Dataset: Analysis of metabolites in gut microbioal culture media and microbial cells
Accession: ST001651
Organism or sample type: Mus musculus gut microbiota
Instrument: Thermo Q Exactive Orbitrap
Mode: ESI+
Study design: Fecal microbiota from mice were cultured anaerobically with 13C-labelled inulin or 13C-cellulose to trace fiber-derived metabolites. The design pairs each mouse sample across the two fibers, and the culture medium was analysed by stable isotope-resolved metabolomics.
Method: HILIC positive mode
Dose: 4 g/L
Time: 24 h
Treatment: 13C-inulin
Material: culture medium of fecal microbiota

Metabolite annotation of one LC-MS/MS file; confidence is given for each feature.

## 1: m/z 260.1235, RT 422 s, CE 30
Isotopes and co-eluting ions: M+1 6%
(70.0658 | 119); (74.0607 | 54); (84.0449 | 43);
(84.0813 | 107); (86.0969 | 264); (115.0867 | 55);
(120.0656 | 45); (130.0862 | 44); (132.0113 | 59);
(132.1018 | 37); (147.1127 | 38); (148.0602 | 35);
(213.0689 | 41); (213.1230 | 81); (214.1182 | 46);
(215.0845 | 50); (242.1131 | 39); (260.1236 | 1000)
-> Best ion formula, uncertain: C10H18N3O5+.
Peak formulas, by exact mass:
- 260.1236 = C10H18N3O5+ precursor
- 242.1131 = C10H16N3O4+ loss of H2O
- 214.1182 = C9H16N3O3+ loss of CH2O2
- 148.0602 = C5H10NO4+ loss of C5H8N2O
- 147.1127 = C6H15N2O2+ loss of C4H3NO3
- 132.1018 = C6H14NO2+ loss of C4H4N2O3
- 130.0862 = C6H12NO2+ loss of C4H6N2O3
- 120.0656 = C4H10NO3+ loss of C6H8N2O2
- 115.0867 = C5H11N2O+ loss of C5H7NO4
- 86.0969 = C5H12N+ loss of C5H6N2O5
- 84.0813 = C5H10N+ loss of C5H8N2O5
- 84.0449 = C4H6NO+ loss of C6H12N2O4
- 74.0607 = C3H8NO+ loss of C7H10N2O4
- 70.0658 = C4H8N+ loss of C6H10N2O5

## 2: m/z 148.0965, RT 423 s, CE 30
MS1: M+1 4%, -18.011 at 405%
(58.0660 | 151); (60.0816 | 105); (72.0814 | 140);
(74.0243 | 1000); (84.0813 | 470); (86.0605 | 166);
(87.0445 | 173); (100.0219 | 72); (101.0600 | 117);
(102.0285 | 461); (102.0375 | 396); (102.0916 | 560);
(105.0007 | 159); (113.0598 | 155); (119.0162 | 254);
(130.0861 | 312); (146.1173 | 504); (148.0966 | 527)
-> Ion formula C6H14NO3+; adduct and structure open.
Peak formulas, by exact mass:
- 148.0966 = C6H14NO3+ precursor
- 130.0861 = C6H12NO2+ loss of H2O
- 113.0598 = C6H9O2+ loss of H2O + NH3
- 102.0916 = C5H12NO+ loss of CH2O2
- 101.0600 = C5H9O2+ loss of CH5NO
- 87.0445 = C4H7O2+ loss of C2H7NO
- 86.0605 = C4H8NO+ loss of C2H6O2
- 84.0813 = C5H10N+ loss of CH2O2 + H2O
- 74.0243 = C2H4NO2+ loss of C4H10O
- 72.0814 = C4H10N+ loss of C2H4O3
- 60.0816 = C3H10N+ loss of C3H4O3
- 58.0660 = C3H8N+ loss of C3H6O3

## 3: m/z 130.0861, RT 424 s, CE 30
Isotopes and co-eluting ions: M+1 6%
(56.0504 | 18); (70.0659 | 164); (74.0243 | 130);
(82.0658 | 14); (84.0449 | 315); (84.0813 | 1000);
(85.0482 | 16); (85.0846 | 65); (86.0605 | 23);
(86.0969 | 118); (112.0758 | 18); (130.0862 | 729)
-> Ion formula C6H12NO2+; adduct and structure open.
Peak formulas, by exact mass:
- 130.0862 = C6H12NO2+ precursor
- 86.0969 = C5H12N+ loss of CO2
- 84.0813 = C5H10N+ loss of CH2O2
- 84.0449 = C4H6NO+ loss of C2H6O
- 74.0243 = C2H4NO2+ loss of C4H8
- 70.0659 = C4H8N+ loss of C2H4O2

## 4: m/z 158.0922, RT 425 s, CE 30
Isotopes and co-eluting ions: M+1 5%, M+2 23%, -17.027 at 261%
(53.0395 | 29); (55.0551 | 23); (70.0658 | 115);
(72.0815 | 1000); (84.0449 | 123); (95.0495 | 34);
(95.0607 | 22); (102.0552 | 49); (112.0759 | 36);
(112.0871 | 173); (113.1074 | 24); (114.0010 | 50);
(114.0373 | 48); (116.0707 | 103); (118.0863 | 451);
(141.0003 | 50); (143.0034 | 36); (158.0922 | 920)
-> Ion formula C6H12N3O2+; adduct and structure open.
Peak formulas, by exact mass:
- 158.0922 = C6H12N3O2+ precursor
- 118.0863 = C5H12NO2+ loss of CN2
- 116.0707 = C5H10NO2+ loss of CH2N2
- 112.0871 = C5H10N3+ loss of CH2O2
- 102.0552 = C4H8NO2+ loss of C2H4N2
- 84.0449 = C4H6NO+ loss of C2H6N2O
- 72.0815 = C4H10N+ loss of C2H2N2O2
- 70.0658 = C4H8N+ loss of C2H4N2O2

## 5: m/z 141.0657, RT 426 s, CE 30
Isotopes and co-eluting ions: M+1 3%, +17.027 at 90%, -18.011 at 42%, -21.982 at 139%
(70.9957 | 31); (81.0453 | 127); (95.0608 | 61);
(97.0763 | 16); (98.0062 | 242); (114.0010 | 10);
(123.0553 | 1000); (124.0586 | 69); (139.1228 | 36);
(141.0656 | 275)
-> Likely formula C6H8N2O2 ([M+H]+, ion C6H9N2O2+).
Possible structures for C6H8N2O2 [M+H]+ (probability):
- imidazole propionate, O=C(O)CCc1c[nH]cn1 21%
- something else 79%
Peak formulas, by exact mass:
- 141.0656 = C6H9N2O2+ precursor
- 123.0553 = C6H7N2O+ loss of H2O
- 95.0608 = C5H7N2+ loss of CH2O2
- 81.0453 = C4H5N2+ loss of C2H4O2

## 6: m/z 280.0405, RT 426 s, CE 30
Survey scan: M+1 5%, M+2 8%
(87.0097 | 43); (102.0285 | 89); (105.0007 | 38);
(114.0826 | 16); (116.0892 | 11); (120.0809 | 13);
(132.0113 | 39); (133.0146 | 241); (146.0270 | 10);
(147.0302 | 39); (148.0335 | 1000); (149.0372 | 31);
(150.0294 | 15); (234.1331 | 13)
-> No annotation.

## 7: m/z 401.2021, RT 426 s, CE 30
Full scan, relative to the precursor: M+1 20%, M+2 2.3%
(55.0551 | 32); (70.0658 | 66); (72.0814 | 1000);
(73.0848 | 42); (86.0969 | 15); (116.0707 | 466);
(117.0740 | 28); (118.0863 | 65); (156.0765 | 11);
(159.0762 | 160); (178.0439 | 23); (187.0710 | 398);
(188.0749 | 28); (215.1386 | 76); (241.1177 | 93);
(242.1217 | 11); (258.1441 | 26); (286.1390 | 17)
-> Likely formula C17H28N4O7 ([M+H]+, ion C17H29N4O7+).
Peak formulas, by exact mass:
- 241.1177 = C11H17N2O4+ loss of C6H12N2O3
- 215.1386 = C10H19N2O3+ loss of C7H10N2O4
- 187.0710 = C7H11N2O4+
- 159.0762 = C6H11N2O3+
- 118.0863 = C5H12NO2+
- 116.0707 = C5H10NO2+
- 72.0814 = C4H10N+
- 70.0658 = C4H8N+

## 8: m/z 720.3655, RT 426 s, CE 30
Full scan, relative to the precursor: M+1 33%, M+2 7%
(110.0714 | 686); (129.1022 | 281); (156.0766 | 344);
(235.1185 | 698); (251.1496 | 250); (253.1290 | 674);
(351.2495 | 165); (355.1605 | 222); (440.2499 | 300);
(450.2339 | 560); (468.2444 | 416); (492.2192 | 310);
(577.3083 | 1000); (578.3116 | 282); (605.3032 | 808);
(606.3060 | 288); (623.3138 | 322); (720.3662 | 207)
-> Likely formula C32H49N9O10 ([M+H]+, ion C32H50N9O10+). Likely class: Polypeptides.
Peak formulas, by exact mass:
- 720.3662 = C32H50N9O10+ precursor
- 623.3138 = C27H43N8O9+ loss of C5H7NO
- 605.3032 = C27H41N8O8+ loss of C5H9NO2
- 577.3083 = C26H41N8O7+ loss of C6H9NO3
- 492.2192 = C21H30N7O7+
- 156.0766 = C6H10N3O2+
- 129.1022 = C6H13N2O+
- 110.0714 = C5H8N3+

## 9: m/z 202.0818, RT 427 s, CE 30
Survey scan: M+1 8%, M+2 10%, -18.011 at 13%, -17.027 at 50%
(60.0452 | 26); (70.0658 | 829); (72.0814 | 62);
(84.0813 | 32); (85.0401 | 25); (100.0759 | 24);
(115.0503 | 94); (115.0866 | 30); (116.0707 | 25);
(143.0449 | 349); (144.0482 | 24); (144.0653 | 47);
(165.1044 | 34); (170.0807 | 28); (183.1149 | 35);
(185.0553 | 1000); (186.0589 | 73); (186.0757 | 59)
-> Ion formula C7H12N3O4+; adduct and structure open.
Peak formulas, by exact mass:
- 185.0553 = C7H9N2O4+ loss of NH3
- 144.0653 = C6H10NO3+ loss of CH2N2O
- 143.0449 = C5H7N2O3+ loss of C2H5NO
- 115.0503 = C4H7N2O2+ loss of C3H5NO2
- 72.0814 = C4H10N+ loss of C3H2N2O4
- 70.0658 = C4H8N+ loss of C3H4N2O4

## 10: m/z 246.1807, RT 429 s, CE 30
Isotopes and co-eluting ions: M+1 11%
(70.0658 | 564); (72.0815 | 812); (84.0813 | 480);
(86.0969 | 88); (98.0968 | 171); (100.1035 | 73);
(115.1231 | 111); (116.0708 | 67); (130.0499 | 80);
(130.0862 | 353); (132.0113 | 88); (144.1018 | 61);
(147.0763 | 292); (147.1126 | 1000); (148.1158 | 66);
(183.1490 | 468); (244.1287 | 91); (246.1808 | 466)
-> Likely formula C11H23N3O3 ([M+H]+, ion C11H24N3O3+).
Peak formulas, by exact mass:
- 246.1808 = C11H24N3O3+ precursor
- 183.1490 = C10H19N2O+ loss of CH5NO2
- 147.1126 = C6H15N2O2+ loss of C5H9NO
- 147.0763 = C5H11N2O3+ loss of C6H13N
- 144.1018 = C7H14NO2+ loss of C4H10N2O
- 130.0862 = C6H12NO2+ loss of C5H12N2O
- 130.0499 = C5H8NO3+ loss of C6H16N2
- 116.0708 = C5H10NO2+ loss of C6H14N2O
- 115.1231 = C6H15N2+ loss of C5H9NO3
- 98.0968 = C6H12N+ loss of C5H12N2O3
- 86.0969 = C5H12N+ loss of C6H12N2O3
- 84.0813 = C5H10N+ loss of C6H14N2O3
- 72.0815 = C4H10N+ loss of C7H14N2O3
- 70.0658 = C4H8N+ loss of C7H16N2O3

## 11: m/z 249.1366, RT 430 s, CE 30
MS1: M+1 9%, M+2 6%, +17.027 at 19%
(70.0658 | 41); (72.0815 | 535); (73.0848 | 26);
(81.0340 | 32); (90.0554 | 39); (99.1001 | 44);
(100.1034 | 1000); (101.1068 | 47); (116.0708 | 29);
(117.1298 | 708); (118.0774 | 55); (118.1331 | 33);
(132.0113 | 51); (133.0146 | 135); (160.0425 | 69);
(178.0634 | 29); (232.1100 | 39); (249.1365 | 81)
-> No confident match or formula.

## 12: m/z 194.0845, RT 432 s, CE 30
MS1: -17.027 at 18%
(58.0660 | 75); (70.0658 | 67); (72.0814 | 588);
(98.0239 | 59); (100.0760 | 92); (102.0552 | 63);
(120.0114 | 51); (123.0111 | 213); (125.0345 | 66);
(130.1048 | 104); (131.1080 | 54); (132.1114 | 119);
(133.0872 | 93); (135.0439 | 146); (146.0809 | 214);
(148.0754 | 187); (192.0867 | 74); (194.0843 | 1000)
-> Ion formula C7H16NO3S+; adduct and structure open. Another ion of the same compound would help confirm this.
Peak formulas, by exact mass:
- 194.0843 = C7H16NO3S+ precursor
- 146.0809 = C6H12NO3+ loss of CH4S
- 123.0111 = C3H7O3S+ loss of C4H9N
- 120.0114 = C3H6NO2S+ loss of C4H10O
- 102.0552 = C4H8NO2+ loss of C3H8OS
- 100.0760 = C5H10NO+ loss of C2H6O2S
- 98.0239 = C4H4NO2+ loss of C3H12OS
- 72.0814 = C4H10N+ loss of C3H6O3S
- 70.0658 = C4H8N+ loss of C3H8O3S
- 58.0660 = C3H8N+ loss of C4H8O3S

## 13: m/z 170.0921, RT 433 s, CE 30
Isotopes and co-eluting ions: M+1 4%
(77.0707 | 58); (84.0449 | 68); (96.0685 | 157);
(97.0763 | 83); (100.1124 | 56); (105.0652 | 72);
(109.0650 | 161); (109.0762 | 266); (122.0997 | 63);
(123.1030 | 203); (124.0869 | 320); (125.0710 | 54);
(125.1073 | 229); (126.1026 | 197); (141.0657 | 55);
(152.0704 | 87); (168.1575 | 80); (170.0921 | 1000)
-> Likely formula C7H11N3O2 ([M+H]+, ion C7H12N3O2+).
Possible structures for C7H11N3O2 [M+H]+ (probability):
- 3-methylhistidine, Cn1cncc1CC(N)C(=O)O 14%
- 1-Methyl-L-histidine, Cn1cnc(CC(N)C(=O)O)c1 10%
- something else 76%
Peak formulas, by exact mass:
- 170.0921 = C7H12N3O2+ precursor
- 141.0657 = C6H9N2O2+ loss of CH3N
- 126.1026 = C6H12N3+ loss of CO2
- 125.0710 = C6H9N2O+ loss of CH3NO
- 124.0869 = C6H10N3+ loss of CH2O2
- 109.0762 = C6H9N2+ loss of CH3NO2
- 105.0652 = C3H9N2O2+ loss of C4H3N
- 97.0763 = C5H9N2+ loss of C2H3NO2
- 84.0449 = C4H6NO+ loss of C3H6N2O
- 77.0707 = C2H9N2O+ loss of C5H3NO

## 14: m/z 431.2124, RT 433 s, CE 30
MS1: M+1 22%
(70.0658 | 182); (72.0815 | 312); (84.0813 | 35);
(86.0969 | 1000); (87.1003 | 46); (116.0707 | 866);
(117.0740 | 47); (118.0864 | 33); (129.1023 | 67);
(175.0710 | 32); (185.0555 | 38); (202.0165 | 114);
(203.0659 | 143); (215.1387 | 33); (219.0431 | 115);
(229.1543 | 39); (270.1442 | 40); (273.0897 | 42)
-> Likely formula C18H30N4O8 ([M+H]+, ion C18H31N4O8+).
Possible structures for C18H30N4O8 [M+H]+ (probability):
- CC(C)CC(NC(=O)C(CC(=O)O)NC(=O)C(N)CO)C(=O)N1CCCC1C(=O)O (in silico) 5%
- CC(C)CC(NC(=O)C(CO)NC(=O)C(N)CC(=O)O)C(=O)N1CCCC1C(=O)O (in silico) 4%
- CCC(C)C(NC(=O)C(CO)NC(=O)C(N)CC(=O)O)C(=O)N1CCCC1C(=O)O (in silico) 4%
- CCC(C)C(NC(=O)C(CC(=O)O)NC(=O)C(N)CO)C(=O)N1CCCC1C(=O)O (in silico) 3%
- something else 84%
Peak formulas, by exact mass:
- 270.1442 = C12H20N3O4+ loss of C6H11NO4
- 203.0659 = C7H11N2O5+
- 129.1023 = C6H13N2O+
- 116.0707 = C5H10NO2+
- 86.0969 = C5H12N+
- 72.0815 = C4H10N+
- 70.0658 = C4H8N+

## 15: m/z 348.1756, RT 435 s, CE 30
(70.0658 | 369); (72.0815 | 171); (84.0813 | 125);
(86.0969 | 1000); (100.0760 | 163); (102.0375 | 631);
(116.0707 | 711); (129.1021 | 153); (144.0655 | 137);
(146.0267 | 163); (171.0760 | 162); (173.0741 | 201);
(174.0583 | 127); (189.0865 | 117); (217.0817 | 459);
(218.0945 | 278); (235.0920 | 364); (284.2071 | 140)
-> Likely formula C14H25N3O7 ([M+H]+, ion C14H26N3O7+).
Peak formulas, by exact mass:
- 235.0920 = C8H15N2O6+ loss of C6H11NO
- 218.0945 = C13H14O3+•
- 217.0817 = C8H13N2O5+ loss of C6H13NO2
- 189.0865 = C7H13N2O4+ loss of C7H13NO3
- 171.0760 = C7H11N2O3+ loss of C7H15NO4
- 144.0655 = C6H10NO3+
- 129.1021 = C6H13N2O+
- 116.0707 = C5H10NO2+
- 100.0760 = C5H10NO+
- 86.0969 = C5H12N+
- 84.0813 = C5H10N+
- 72.0815 = C4H10N+
- 70.0658 = C4H8N+

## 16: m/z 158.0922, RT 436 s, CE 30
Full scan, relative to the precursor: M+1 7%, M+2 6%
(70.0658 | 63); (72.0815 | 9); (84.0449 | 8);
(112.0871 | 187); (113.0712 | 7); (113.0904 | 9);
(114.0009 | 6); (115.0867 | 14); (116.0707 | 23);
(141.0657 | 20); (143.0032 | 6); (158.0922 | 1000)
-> Likely formula C6H11N3O2 ([M+H]+, ion C6H12N3O2+).
Possible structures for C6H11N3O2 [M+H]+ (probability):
- 2-amino-5-(cyanoamino)pentanoic acid, N#CNCCCC(N)C(=O)O 30%
- NC1=NCCCC(C(=O)O)N1 23%
- 2-amino-2-(propyliminomethylimino)acetic acid, CCCN=CN=C(N)C(=O)O 4%
- something else 43%
Peak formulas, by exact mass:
- 158.0922 = C6H12N3O2+ precursor
- 141.0657 = C6H9N2O2+ loss of NH3
- 116.0707 = C5H10NO2+ loss of CH2N2
- 115.0867 = C5H11N2O+ loss of HNCO
- 112.0871 = C5H10N3+ loss of CH2O2
- 84.0449 = C4H6NO+ loss of C2H6N2O
- 72.0815 = C4H10N+ loss of C2H2N2O2
- 70.0658 = C4H8N+ loss of C2H4N2O2

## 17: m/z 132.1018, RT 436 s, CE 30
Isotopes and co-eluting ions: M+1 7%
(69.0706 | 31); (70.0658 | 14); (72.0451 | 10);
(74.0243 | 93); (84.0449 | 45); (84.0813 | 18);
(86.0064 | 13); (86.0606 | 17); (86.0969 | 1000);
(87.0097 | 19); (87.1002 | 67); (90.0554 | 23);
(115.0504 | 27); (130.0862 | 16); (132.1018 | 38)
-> Likely formula C6H13NO2 ([M+H]+, ion C6H14NO2+).
Possible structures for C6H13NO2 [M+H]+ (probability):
- Leucine, CC(C)CC(N)C(=O)O 32%
- Isoleucine, CCC(C)C(N)C(=O)O 5%
- something else 63%
Peak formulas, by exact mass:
- 132.1018 = C6H14NO2+ precursor
- 86.0969 = C5H12N+ loss of CH2O2
- 84.0449 = C4H6NO+ loss of C2H8O
- 74.0243 = C2H4NO2+ loss of C4H10

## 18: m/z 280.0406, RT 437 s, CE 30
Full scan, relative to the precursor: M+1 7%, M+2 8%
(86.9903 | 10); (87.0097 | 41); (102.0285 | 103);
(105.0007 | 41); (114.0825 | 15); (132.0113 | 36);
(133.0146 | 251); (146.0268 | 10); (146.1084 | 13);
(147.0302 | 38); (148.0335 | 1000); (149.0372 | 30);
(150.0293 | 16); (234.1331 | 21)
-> Unassigned.

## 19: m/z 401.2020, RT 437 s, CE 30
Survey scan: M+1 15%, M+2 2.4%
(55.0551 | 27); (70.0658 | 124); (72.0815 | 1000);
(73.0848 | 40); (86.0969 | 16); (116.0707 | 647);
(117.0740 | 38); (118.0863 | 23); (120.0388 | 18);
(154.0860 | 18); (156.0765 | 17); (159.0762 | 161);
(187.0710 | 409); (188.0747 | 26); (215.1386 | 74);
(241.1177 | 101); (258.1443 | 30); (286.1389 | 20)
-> Likely formula C17H28N4O7 ([M+H]+, ion C17H29N4O7+).
Peak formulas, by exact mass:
- 241.1177 = C11H17N2O4+ loss of C6H12N2O3
- 215.1386 = C10H19N2O3+ loss of C7H10N2O4
- 187.0710 = C7H11N2O4+
- 159.0762 = C6H11N2O3+
- 116.0707 = C5H10NO2+
- 72.0815 = C4H10N+
- 70.0658 = C4H8N+

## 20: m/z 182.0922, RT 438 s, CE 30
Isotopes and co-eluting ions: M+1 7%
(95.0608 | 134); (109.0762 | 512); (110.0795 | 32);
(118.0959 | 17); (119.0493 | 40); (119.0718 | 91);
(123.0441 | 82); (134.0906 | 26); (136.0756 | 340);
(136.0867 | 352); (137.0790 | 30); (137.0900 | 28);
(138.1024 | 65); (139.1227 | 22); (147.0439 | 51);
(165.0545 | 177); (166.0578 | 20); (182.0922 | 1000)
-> Likely formula C8H11N3O2 ([M+H]+, ion C8H12N3O2+). Likely class: Carboxylic acids and derivatives.
Possible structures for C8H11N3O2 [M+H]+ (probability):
- CC1NC(C(=O)O)Cc2[nH]cnc21 13%
- Cn1cnc2c1CC(C(=O)O)NC2 8%
- CC1(C(=O)O)Cc2nc[nH]c2CN1 3%
- something else 76%
Peak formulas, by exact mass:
- 182.0922 = C8H12N3O2+ precursor
- 138.1024 = C7H12N3+ loss of CO2
- 136.0867 = C7H10N3+ loss of CH2O2
- 123.0441 = C7H7O2+ loss of CH5N3
- 109.0762 = C6H9N2+ loss of C2H3NO2
- 95.0608 = C5H7N2+ loss of C3H5NO2
